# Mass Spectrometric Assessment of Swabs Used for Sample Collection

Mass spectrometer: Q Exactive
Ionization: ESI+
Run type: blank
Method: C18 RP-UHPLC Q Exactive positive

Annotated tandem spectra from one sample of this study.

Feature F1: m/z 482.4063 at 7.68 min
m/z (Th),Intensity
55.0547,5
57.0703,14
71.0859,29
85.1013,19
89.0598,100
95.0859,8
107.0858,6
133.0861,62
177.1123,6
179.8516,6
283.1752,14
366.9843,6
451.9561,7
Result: C25H56NO7+; most likely C25H52O7 as [M+NH4]+. No structure assigned. Likely class: Organooxygen compounds. Confidence 0.96.
Assigned peaks: 55.0547 = C4H7+; 57.0703 = C4H9+; 71.0859 = C5H11+; 85.1013 = C6H13+; 95.0859 = C7H11+; 107.0858 = C8H11+; 283.1752 = C12H27O7+ (loss of C13H29N)
Structure candidates for C25H52O7 [M+NH4]+, most likely first: CCCCCCCCCCCCCOCCOCCOCCOCCOCCOCCO (0.30); CC(C)CCCCCCCCCCOCCOCCOCCOCCOCCOCCO (0.11); other (0.59)

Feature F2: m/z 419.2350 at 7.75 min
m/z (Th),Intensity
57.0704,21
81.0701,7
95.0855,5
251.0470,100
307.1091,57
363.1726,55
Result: Composition C24H36O4P+; not identified further. Possibly formed in the source. Confidence 0.99.
Assigned peaks: 57.0704 = C4H9+; 81.0701 = C6H9+; 95.0855 = C7H11+; 251.0470 = C12H12O4P+ (loss of C12H24); 307.1091 = C16H20O4P+ (loss of C8H16); 363.1726 = C20H28O4P+ (loss of C4H8)

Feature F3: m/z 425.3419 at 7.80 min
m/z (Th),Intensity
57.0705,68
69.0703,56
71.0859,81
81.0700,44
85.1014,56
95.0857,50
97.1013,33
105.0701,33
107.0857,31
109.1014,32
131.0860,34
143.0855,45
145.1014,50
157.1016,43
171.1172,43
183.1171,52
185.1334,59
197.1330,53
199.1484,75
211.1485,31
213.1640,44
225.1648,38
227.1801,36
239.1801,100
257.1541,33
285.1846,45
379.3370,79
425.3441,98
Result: Composition C29H45O2+; not identified further. Confidence 0.93.
Assigned peaks: 57.0705 = C4H9+; 69.0703 = C5H9+; 71.0859 = C5H11+; 81.0700 = C6H9+; 85.1014 = C6H13+; 95.0857 = C7H11+; 97.1013 = C7H13+; 105.0701 = C8H9+; 107.0857 = C8H11+; 109.1014 = C8H13+; 131.0860 = C10H11+; 143.0855 = C11H11+; 145.1014 = C11H13+; 157.1016 = C12H13+; 171.1172 = C13H15+; 183.1171 = C14H15+; 185.1334 = C14H17+; 197.1330 = C15H17+; 199.1484 = C15H19+; 211.1485 = C16H19+; 213.1640 = C16H21+; 225.1648 = C17H21+; 227.1801 = C17H23+ (loss of C12H22O2); 239.1801 = C18H23+ (loss of C11H22O2); 257.1541 = C17H21O2+ (loss of C12H24); 285.1846 = C19H25O2+ (loss of C10H20); 379.3370 = C28H43+ (loss of CH2O2); 425.3441 = precursor

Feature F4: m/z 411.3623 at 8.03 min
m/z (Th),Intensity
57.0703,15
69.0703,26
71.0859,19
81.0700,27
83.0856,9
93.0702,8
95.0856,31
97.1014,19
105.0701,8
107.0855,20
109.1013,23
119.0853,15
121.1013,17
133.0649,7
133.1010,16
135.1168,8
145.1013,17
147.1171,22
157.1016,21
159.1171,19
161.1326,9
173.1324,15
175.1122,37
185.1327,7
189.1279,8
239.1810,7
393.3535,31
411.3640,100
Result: Composition C29H47O+; not identified further. Confidence 1.00.
Assigned peaks: 57.0703 = C4H9+; 69.0703 = C5H9+; 71.0859 = C5H11+; 81.0700 = C6H9+; 83.0856 = C6H11+; 93.0702 = C7H9+; 95.0856 = C7H11+; 97.1014 = C7H13+; 105.0701 = C8H9+; 107.0855 = C8H11+; 109.1013 = C8H13+; 119.0853 = C9H11+; 121.1013 = C9H13+; 133.0649 = C9H9O+; 133.1010 = C10H13+; 135.1168 = C10H15+; 145.1013 = C11H13+; 147.1171 = C11H15+; 157.1016 = C12H13+; 159.1171 = C12H15+; 161.1326 = C12H17+; 173.1324 = C13H17+; 175.1122 = C12H15O+; 185.1327 = C14H17+; 189.1279 = C13H17O+; 393.3535 = C29H45+ (loss of H2O); 411.3640 = precursor

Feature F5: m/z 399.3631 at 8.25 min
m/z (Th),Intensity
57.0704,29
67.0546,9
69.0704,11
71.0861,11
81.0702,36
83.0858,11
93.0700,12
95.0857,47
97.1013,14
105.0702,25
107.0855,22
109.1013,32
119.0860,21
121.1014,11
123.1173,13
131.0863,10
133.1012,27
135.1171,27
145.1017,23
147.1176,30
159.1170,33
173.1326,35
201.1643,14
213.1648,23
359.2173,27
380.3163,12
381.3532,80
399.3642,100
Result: Ion formula probably C28H47O+. Likely class: Steroids and steroid derivatives. Confidence 0.89.
Assigned peaks: 57.0704 = C4H9+; 67.0546 = C5H7+; 69.0704 = C5H9+; 71.0861 = C5H11+; 81.0702 = C6H9+; 83.0858 = C6H11+; 93.0700 = C7H9+; 95.0857 = C7H11+; 97.1013 = C7H13+; 105.0702 = C8H9+; 107.0855 = C8H11+; 109.1013 = C8H13+; 119.0860 = C9H11+; 121.1014 = C9H13+; 123.1173 = C9H15+; 131.0863 = C10H11+; 133.1012 = C10H13+; 135.1171 = C10H15+; 145.1017 = C11H13+; 147.1176 = C11H15+; 159.1170 = C12H15+; 173.1326 = C13H17+; 201.1643 = C15H21+ (loss of C13H26O); 213.1648 = C16H21+ (loss of C12H26O); 381.3532 = C28H45+ (loss of H2O); 399.3642 = precursor
Structure candidates for C28H46O [M+H]+, most likely first: ergosta-5,7-dien-3betabeta-ol, CC(C)C(C)CCC(C)C1CCC2C3=CC=C4CC(O)CCC4(C)C3CCC21C (0.14); CC(CCCC(C)(C)C)C1CCC2C3=CC=C4CC(O)CCC4(C)C3CCC21C (0.10); C=C1C=C2CC(O)CCC2(C)C2CCC3(C)C(C(C)CCCC(C)C)CCC3C12 (0.03); other (0.73)

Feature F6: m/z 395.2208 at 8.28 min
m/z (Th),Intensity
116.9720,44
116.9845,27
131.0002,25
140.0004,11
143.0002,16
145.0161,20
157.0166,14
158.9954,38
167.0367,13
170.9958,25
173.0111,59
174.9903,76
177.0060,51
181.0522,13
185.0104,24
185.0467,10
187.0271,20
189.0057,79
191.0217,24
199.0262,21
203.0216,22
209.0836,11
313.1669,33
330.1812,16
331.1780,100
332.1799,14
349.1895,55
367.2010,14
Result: No annotation.

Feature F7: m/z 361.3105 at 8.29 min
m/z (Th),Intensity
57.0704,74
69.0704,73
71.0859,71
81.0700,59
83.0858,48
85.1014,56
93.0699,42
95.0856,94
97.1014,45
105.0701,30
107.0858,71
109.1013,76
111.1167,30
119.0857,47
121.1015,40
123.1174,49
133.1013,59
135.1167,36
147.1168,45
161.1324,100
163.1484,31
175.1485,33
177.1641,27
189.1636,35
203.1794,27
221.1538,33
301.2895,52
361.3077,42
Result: Ion formula probably C24H41O2+. Confidence 0.77.
Assigned peaks: 57.0704 = C4H9+; 69.0704 = C5H9+; 71.0859 = C5H11+; 81.0700 = C6H9+; 83.0858 = C6H11+; 85.1014 = C6H13+; 93.0699 = C7H9+; 95.0856 = C7H11+; 97.1014 = C7H13+; 105.0701 = C8H9+; 107.0858 = C8H11+; 109.1013 = C8H13+; 111.1167 = C8H15+; 119.0857 = C9H11+; 121.1015 = C9H13+; 123.1174 = C9H15+; 133.1013 = C10H13+; 135.1167 = C10H15+; 147.1168 = C11H15+; 161.1324 = C12H17+; 163.1484 = C12H19+ (loss of C12H22O2); 175.1485 = C13H19+ (loss of C11H22O2); 177.1641 = C13H21+ (loss of C11H20O2); 189.1636 = C14H21+ (loss of C10H20O2); 203.1794 = C15H23+ (loss of C9H18O2); 221.1538 = C14H21O2+ (loss of C10H20); 301.2895 = C22H37+ (loss of C2H4O2); 361.3077 = precursor

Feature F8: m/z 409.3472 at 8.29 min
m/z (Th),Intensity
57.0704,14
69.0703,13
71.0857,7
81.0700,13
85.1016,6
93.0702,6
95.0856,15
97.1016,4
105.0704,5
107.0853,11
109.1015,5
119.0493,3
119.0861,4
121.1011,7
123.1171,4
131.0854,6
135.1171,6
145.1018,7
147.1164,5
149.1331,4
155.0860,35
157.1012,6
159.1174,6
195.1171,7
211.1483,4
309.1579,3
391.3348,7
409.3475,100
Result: Ion formula probably C29H45O+. Confidence 0.77.
Assigned peaks: 57.0704 = C4H9+; 69.0703 = C5H9+; 71.0857 = C5H11+; 81.0700 = C6H9+; 85.1016 = C6H13+; 93.0702 = C7H9+; 95.0856 = C7H11+; 97.1016 = C7H13+; 105.0704 = C8H9+; 107.0853 = C8H11+; 109.1015 = C8H13+; 119.0493 = C8H7O+; 119.0861 = C9H11+; 121.1011 = C9H13+; 123.1171 = C9H15+; 131.0854 = C10H11+; 135.1171 = C10H15+; 145.1018 = C11H13+; 147.1164 = C11H15+; 149.1331 = C11H17+; 155.0860 = C12H11+; 157.1012 = C12H13+; 159.1174 = C12H15+; 195.1171 = C15H15+; 211.1483 = C16H19+ (loss of C13H26O); 391.3348 = C29H43+ (loss of H2O); 409.3475 = precursor

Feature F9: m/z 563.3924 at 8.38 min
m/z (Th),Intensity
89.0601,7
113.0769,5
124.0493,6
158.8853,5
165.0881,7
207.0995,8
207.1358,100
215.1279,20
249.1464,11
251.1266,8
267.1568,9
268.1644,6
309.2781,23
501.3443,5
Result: Not annotated.

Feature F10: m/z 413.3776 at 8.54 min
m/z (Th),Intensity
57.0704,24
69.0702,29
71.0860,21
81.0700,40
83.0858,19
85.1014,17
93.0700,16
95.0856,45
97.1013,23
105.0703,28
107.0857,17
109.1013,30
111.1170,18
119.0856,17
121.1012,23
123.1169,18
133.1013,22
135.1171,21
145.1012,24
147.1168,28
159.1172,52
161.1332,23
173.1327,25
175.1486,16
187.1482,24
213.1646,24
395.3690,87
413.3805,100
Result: The ion is best explained as C29H49O+.
Assigned peaks: 57.0704 = C4H9+; 69.0702 = C5H9+; 71.0860 = C5H11+; 81.0700 = C6H9+; 83.0858 = C6H11+; 85.1014 = C6H13+; 93.0700 = C7H9+; 95.0856 = C7H11+; 97.1013 = C7H13+; 105.0703 = C8H9+; 107.0857 = C8H11+; 109.1013 = C8H13+; 111.1170 = C8H15+; 119.0856 = C9H11+; 121.1012 = C9H13+; 123.1169 = C9H15+; 133.1013 = C10H13+; 135.1171 = C10H15+; 145.1012 = C11H13+; 147.1168 = C11H15+; 159.1172 = C12H15+; 161.1332 = C12H17+; 173.1327 = C13H17+; 175.1486 = C13H19+; 187.1482 = C14H19+; 213.1646 = C16H21+; 395.3690 = C29H47+ (loss of H2O); 413.3805 = precursor

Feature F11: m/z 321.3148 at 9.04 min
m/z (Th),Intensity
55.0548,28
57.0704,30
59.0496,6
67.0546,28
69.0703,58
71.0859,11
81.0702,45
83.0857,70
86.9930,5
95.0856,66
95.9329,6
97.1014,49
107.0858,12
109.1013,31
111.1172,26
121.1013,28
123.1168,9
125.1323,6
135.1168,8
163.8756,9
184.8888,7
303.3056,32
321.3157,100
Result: Composition C22H41O+; not identified further. Likely class: Fatty Acyls. Confidence 1.00.
Assigned peaks: 55.0548 = C4H7+; 57.0704 = C4H9+; 59.0496 = C3H7O+; 67.0546 = C5H7+; 69.0703 = C5H9+; 71.0859 = C5H11+; 81.0702 = C6H9+; 83.0857 = C6H11+; 95.0856 = C7H11+; 97.1014 = C7H13+; 107.0858 = C8H11+; 109.1013 = C8H13+; 111.1172 = C8H15+; 121.1013 = C9H13+; 123.1168 = C9H15+ (loss of C13H26O); 125.1323 = C9H17+ (loss of C13H24O); 135.1168 = C10H15+ (loss of C12H26O); 303.3056 = C22H39+ (loss of H2O); 321.3157 = precursor
